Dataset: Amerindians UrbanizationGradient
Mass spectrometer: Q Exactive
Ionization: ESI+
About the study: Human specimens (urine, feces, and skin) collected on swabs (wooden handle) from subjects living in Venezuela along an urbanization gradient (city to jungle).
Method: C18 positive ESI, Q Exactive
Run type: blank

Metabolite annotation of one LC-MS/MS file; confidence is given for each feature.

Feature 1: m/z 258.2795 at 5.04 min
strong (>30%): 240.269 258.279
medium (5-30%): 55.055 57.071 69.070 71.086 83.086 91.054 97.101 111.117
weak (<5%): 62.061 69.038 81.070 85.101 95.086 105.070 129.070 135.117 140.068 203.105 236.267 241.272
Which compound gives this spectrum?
Ion C16H36NO+, likely [M+H]+ of C16H35NO; structure open. Confidence 0.96.
Assigned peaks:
- 55.055 C4H7+
- 57.071 C4H9+
- 62.061 C2H8NO+ (loss of C14H28)
- 69.070 C5H9+ (loss of C11H27NO)
- 71.086 C5H11+ (loss of C11H25NO)
- 81.070 C6H9+ (loss of C10H27NO)
- 83.086 C6H11+ (loss of C10H25NO)
- 85.101 C6H13+ (loss of C10H23NO)
- 95.086 C7H11+ (loss of C9H25NO)
- 97.101 C7H13+ (loss of C9H23NO)
- 111.117 C8H15+ (loss of C8H21NO)
- 240.269 C16H34N+ (loss of H2O)
- 258.279 C16H36NO+ precursor
Possible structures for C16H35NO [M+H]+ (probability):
- 1-aminohexadecan-2-ol, CCCCCCCCCCCCCCC(O)CN 22%
- CCCCCCCCCCCCC(O)CCCN (in silico) 3%
- something else 75%

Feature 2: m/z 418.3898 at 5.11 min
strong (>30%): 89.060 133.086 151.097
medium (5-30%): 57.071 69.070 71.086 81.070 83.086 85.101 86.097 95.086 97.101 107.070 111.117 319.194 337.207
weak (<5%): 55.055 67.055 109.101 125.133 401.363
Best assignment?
Ion C24H52NO4+, likely [M+NH4]+ of C24H48O4; structure open. Confidence 0.97.
Assigned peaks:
- 55.055 C4H7+
- 57.071 C4H9+
- 69.070 C5H9+
- 71.086 C5H11+
- 81.070 C6H9+
- 83.086 C6H11+
- 85.101 C6H13+
- 95.086 C7H11+
- 97.101 C7H13+
- 107.070 C4H11O3+
- 111.117 C8H15+
- 151.097 C6H15O4+
Possible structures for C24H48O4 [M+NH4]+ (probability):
- 2-[2-[2-[(Z)-octadec-9-enoxy]ethoxy]ethoxy]ethanol, CCCCCCCCC=CCCCCCCCCOCCOCCOCCO 44%
- something else 56%

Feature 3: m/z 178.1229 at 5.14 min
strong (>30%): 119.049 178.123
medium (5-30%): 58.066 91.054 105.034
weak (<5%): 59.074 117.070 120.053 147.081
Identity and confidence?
Composition C11H16NO+; not identified further. Confidence 1.00.
Assigned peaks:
- 58.066 C3H8N+ (loss of C8H8O)
- 91.054 C7H7+ (loss of C4H9NO)
- 105.034 C7H5O+ (loss of C4H11N)
- 117.070 C9H9+ (loss of C2H7NO)
- 119.049 C8H7O+ (loss of C3H9N)
- 178.123 C11H16NO+ precursor
Possible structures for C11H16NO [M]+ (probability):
- (3-formylphenyl)methyl-trimethylazanium, C[N+](C)(C)Cc1cccc(C=O)c1 30%
- (2-formylphenyl)methyl-trimethylazanium, C[N+](C)(C)Cc1ccccc1C=O 27%
- trimethyl(phenacyl)azanium, C[N+](C)(C)CC(=O)c1ccccc1 16%
- (4-formylphenyl)methyl-trimethylazanium, C[N+](C)(C)Cc1ccc(C=O)cc1 4%
- something else 23%

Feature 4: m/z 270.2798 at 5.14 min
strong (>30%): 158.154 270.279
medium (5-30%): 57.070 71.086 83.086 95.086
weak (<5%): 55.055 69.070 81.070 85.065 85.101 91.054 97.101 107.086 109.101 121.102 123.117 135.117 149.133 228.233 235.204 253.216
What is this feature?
Ion C17H36NO+, likely [M+H]+ of C17H35NO; structure open. Confidence 0.93.
Assigned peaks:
- 57.070 C4H9+
- 69.070 C5H9+
- 71.086 C5H11+ (loss of C12H25NO)
- 81.070 C6H9+ (loss of C11H27NO)
- 83.086 C6H11+ (loss of C11H25NO)
- 85.101 C6H13+ (loss of C11H23NO)
- 95.086 C7H11+ (loss of C10H25NO)
- 97.101 C7H13+ (loss of C10H23NO)
- 107.086 C8H11+ (loss of C9H25NO)
- 109.101 C8H13+ (loss of C9H23NO)
- 121.102 C9H13+ (loss of C8H23NO)
- 123.117 C9H15+ (loss of C8H21NO)
- 135.117 C10H15+ (loss of C7H21NO)
- 158.154 C9H20NO+ (loss of C8H16)
- 228.233 C14H30NO+ (loss of C3H6)
- 270.279 C17H36NO+ precursor
Possible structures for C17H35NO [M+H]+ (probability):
- N,N-bis(2-ethylhexyl)formamide, CCCCC(CC)CN(C=O)CC(CC)CCCC 28%
- N,N-dioctylformamide, CCCCCCCCN(C=O)CCCCCCCC 6%
- N-octylnonanamide, CCCCCCCCNC(=O)CCCCCCCC 4%
- something else 62%

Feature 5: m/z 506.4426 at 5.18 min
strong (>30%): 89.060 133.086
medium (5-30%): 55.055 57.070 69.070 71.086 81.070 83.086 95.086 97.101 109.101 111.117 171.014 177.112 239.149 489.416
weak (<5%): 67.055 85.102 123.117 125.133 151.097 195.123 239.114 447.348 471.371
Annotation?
Ion C28H60NO6+, likely [M+NH4]+ of C28H56O6; structure open. Likely class: Organooxygen compounds. Confidence 0.96.
Assigned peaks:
- 55.055 C4H7+
- 57.070 C4H9+
- 67.055 C5H7+
- 69.070 C5H9+
- 71.086 C5H11+
- 81.070 C6H9+
- 83.086 C6H11+
- 85.102 C6H13+
- 95.086 C7H11+
- 97.101 C7H13+
- 109.101 C8H13+
- 111.117 C8H15+
- 125.133 C9H17+
- 151.097 C6H15O4+
- 239.149 C10H23O6+
- 489.416 C28H57O6+ (loss of NH3)
Possible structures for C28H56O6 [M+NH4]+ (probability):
- CCCCCCCCC=CCCCCCCCCOCCOCCOCCOCCOCCO 49%
- something else 51%

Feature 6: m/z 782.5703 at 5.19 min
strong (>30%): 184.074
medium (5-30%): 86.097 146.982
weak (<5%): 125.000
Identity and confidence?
Composition C42H82NNaO8P+; not identified further. Confidence 0.95.
Assigned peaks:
- 86.097 C5H12N+
- 146.982 C2H5NaO4P+

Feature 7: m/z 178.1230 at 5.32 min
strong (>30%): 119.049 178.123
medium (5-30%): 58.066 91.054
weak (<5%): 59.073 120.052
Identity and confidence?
Composition C11H16NO+; not identified further. Confidence 1.00.
Assigned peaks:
- 58.066 C3H8N+ (loss of C8H8O)
- 91.054 C7H7+ (loss of C4H9NO)
- 119.049 C8H7O+ (loss of C3H9N)
- 178.123 C11H16NO+ precursor
Possible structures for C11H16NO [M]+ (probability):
- (3-formylphenyl)methyl-trimethylazanium, C[N+](C)(C)Cc1cccc(C=O)c1 31%
- (2-formylphenyl)methyl-trimethylazanium, C[N+](C)(C)Cc1ccccc1C=O 27%
- trimethyl(phenacyl)azanium, C[N+](C)(C)CC(=O)c1ccccc1 16%
- (4-formylphenyl)methyl-trimethylazanium, C[N+](C)(C)Cc1ccc(C=O)cc1 4%
- something else 22%

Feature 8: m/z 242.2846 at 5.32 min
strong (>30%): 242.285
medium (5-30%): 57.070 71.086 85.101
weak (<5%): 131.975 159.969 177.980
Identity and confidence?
Composition C16H36N+; not identified further. Confidence 1.00.
Assigned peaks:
- 57.070 C4H9+ (loss of C12H27N)
- 71.086 C5H11+ (loss of C11H25N)
- 85.101 C6H13+ (loss of C10H23N)
- 242.285 C16H36N+ precursor

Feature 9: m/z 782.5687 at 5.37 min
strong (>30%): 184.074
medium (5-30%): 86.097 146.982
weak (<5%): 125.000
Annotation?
Composition C42H82NNaO8P+; not identified further. Confidence 0.95.
Assigned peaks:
- 86.097 C5H12N+
- 146.982 C2H5NaO4P+

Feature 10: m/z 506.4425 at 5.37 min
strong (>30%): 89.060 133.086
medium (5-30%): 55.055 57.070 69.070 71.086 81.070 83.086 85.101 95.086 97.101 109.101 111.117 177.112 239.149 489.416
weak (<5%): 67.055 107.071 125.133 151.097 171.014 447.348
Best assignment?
Ion C28H60NO6+, likely [M+NH4]+ of C28H56O6; structure open. Confidence 0.97.
Assigned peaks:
- 55.055 C4H7+
- 57.070 C4H9+
- 69.070 C5H9+
- 71.086 C5H11+
- 81.070 C6H9+
- 83.086 C6H11+
- 85.101 C6H13+
- 95.086 C7H11+
- 97.101 C7H13+
- 109.101 C8H13+
- 111.117 C8H15+
- 151.097 C6H15O4+
- 239.149 C10H23O6+
- 489.416 C28H57O6+ (loss of NH3)
Possible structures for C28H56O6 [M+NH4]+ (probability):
- CCCCCCCCC=CCCCCCCCCOCCOCCOCCOCCOCCO 49%
- something else 51%

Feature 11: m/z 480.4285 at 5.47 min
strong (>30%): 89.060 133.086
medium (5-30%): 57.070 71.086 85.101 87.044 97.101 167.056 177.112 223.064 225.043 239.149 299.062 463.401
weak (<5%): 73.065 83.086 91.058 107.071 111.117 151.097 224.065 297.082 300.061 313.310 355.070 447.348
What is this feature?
Ion C26H58NO6+, likely [M+NH4]+ of C26H54O6; structure open. Confidence 0.96.
Assigned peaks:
- 57.070 C4H9+
- 71.086 C5H11+
- 73.065 C4H9O+
- 83.086 C6H11+
- 85.101 C6H13+
- 87.044 C4H7O2+
- 97.101 C7H13+
- 151.097 C6H15O4+
- 167.056 C5H11O6+
- 239.149 C10H23O6+
- 463.401 C26H55O6+ (loss of NH3)
Possible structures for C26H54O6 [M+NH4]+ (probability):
- 2-[2-[2-[2-(2-hexadecoxyethoxy)ethoxy]ethoxy]ethoxy]ethanol, CCCCCCCCCCCCCCCCOCCOCCOCCOCCOCCO 48%
- something else 52%

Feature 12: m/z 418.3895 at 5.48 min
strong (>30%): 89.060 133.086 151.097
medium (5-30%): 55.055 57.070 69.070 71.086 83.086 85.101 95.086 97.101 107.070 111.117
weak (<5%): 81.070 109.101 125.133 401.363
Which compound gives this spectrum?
Ion C24H52NO4+, likely [M+NH4]+ of C24H48O4; structure open. Likely class: Organooxygen compounds. Confidence 0.97.
Assigned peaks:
- 55.055 C4H7+
- 57.070 C4H9+
- 69.070 C5H9+
- 71.086 C5H11+
- 81.070 C6H9+
- 83.086 C6H11+
- 85.101 C6H13+
- 95.086 C7H11+
- 97.101 C7H13+
- 107.070 C4H11O3+
- 111.117 C8H15+
- 151.097 C6H15O4+
- 401.363 C24H49O4+ (loss of NH3)
Possible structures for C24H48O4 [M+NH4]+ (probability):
- 2-[2-[2-[(Z)-octadec-9-enoxy]ethoxy]ethoxy]ethanol, CCCCCCCCC=CCCCCCCCCOCCOCCOCCO 44%
- something else 56%

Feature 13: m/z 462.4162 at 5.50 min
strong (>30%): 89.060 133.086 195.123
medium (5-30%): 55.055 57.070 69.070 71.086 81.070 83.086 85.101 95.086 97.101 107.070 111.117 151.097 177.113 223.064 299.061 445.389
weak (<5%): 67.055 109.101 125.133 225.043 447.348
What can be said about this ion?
Composition C26H56NO5+; not identified further. Another ion of the same compound would help confirm this. Confidence 0.91.
Assigned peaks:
- 55.055 C4H7+
- 57.070 C4H9+
- 69.070 C5H9+
- 71.086 C5H11+
- 81.070 C6H9+
- 83.086 C6H11+
- 85.101 C6H13+
- 95.086 C7H11+
- 97.101 C7H13+
- 107.070 C4H11O3+
- 109.101 C8H13+
- 111.117 C8H15+
- 151.097 C6H15O4+
- 195.123 C8H19O5+
- 445.389 C26H53O5+ (loss of NH3)

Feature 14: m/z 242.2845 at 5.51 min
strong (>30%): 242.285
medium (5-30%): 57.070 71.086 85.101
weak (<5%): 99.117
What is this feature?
Composition C16H36N+; not identified further. Likely class: Organonitrogen compounds. Confidence 1.00.
Assigned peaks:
- 57.070 C4H9+ (loss of C12H27N)
- 71.086 C5H11+ (loss of C11H25N)
- 85.101 C6H13+ (loss of C10H23N)
- 242.285 C16H36N+ precursor

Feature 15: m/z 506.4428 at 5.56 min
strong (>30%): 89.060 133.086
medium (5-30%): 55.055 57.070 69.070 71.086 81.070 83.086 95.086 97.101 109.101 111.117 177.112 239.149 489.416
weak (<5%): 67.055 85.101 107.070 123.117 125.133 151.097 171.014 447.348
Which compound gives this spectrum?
Ion C28H60NO6+, likely [M+NH4]+ of C28H56O6; structure open. Confidence 0.97.
Assigned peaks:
- 55.055 C4H7+
- 57.070 C4H9+
- 69.070 C5H9+
- 71.086 C5H11+
- 81.070 C6H9+
- 83.086 C6H11+
- 85.101 C6H13+
- 95.086 C7H11+
- 97.101 C7H13+
- 109.101 C8H13+
- 111.117 C8H15+
- 239.149 C10H23O6+
- 489.416 C28H57O6+ (loss of NH3)
Possible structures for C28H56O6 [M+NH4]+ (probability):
- CCCCCCCCC=CCCCCCCCCOCCOCCOCCOCCOCCO 49%
- something else 51%

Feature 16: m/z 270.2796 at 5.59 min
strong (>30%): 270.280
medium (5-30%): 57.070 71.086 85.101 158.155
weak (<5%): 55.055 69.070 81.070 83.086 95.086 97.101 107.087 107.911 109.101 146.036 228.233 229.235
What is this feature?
Ion C17H36NO+, likely [M+H]+ of C17H35NO; structure open. Confidence 0.94.
Assigned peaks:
- 55.055 C4H7+
- 57.070 C4H9+
- 69.070 C5H9+
- 71.086 C5H11+ (loss of C12H25NO)
- 81.070 C6H9+ (loss of C11H27NO)
- 83.086 C6H11+ (loss of C11H25NO)
- 85.101 C6H13+ (loss of C11H23NO)
- 95.086 C7H11+ (loss of C10H25NO)
- 97.101 C7H13+ (loss of C10H23NO)
- 107.087 C8H11+ (loss of C9H25NO)
- 109.101 C8H13+ (loss of C9H23NO)
- 158.155 C9H20NO+ (loss of C8H16)
- 228.233 C14H30NO+ (loss of C3H6)
- 270.280 C17H36NO+ precursor
Possible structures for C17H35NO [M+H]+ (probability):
- N-hexadecylformamide, CCCCCCCCCCCCCCCCNC=O 6%
- Capsi-amide, CC(=O)NCCCCCCCCCCCCC(C)C 6%
- something else 88%

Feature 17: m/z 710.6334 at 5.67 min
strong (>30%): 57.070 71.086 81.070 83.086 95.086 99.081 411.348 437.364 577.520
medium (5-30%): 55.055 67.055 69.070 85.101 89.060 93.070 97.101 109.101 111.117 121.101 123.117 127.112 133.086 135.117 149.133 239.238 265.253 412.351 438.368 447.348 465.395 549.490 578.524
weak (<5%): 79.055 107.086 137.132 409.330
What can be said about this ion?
triacylglycerol; TG 40:1; C43H80O6; [M+NH4]+.
Assigned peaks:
- 55.055 C4H7+
- 57.070 C4H9+
- 67.055 C5H7+
- 69.070 C5H9+
- 71.086 C5H11+
- 81.070 C6H9+
- 83.086 C6H11+
- 85.101 C6H13+
- 93.070 C7H9+
- 95.086 C7H11+
- 97.101 C7H13+
- 99.081 C6H11O+
- 107.086 C8H11+
- 109.101 C8H13+
- 111.117 C8H15+
- 121.101 C9H13+
- 123.117 C9H15+
- 127.112 C8H15O+
- 135.117 C10H15+
- 137.132 C10H17+
- 149.133 C11H17+
- 239.238 C16H31O+
- 265.253 C18H33O+
- 409.330 C25H45O4+
- 411.348 C25H47O4+
- 437.364 C27H49O4+
- 465.395 C29H53O4+
- 549.490 C35H65O4+ (loss of C8H19NO2)
- 577.520 C37H69O4+ (loss of C6H15NO2)

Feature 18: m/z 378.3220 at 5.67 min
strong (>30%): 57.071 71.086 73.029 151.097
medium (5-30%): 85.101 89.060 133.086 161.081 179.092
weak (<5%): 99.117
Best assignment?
Ion C20H44NO5+, likely [M+NH4]+ of C20H40O5; structure open. Confidence 0.97.
Assigned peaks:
- 57.071 C4H9+
- 71.086 C5H11+
- 73.029 C3H5O2+
- 85.101 C6H13+
- 151.097 C6H15O4+
- 161.081 C7H13O4+
- 179.092 C7H15O5+ (loss of C13H29N)
Possible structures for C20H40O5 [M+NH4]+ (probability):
- CCCCCCCCCCCCCOCCOCCOCCOC=O (in silico) 17%
- something else 83%
